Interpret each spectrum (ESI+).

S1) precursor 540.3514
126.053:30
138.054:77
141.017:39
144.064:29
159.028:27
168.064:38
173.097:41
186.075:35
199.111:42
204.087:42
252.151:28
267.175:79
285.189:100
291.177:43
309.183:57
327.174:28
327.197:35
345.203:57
Unassigned. Eluted at 211 s.

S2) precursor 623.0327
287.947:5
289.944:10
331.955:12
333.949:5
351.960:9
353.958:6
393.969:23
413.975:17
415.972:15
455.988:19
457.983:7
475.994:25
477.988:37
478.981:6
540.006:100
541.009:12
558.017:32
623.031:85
No confident match or formula. Eluted at 65 s.

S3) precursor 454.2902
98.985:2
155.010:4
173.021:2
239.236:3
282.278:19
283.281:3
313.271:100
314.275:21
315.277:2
Lipid: LPE 16:0 (C21H44NO7P, [M+H]+). Branching and the place of the chain on the backbone are not determined. Eluted at 352 s.
Peak assignments: 155.010 = C3H8O5P+; 282.278 = C18H36NO+ (C3H9O6P lost); 313.271 = C19H37O3+ (C2H8NO4P lost)

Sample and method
Source given for the study: animalia
MS platform: maXis
Preparation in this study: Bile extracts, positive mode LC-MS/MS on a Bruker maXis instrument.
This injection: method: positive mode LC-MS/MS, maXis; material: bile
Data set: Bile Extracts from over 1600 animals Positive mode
Keywords: Bile Acids, Animals, Bile Salts
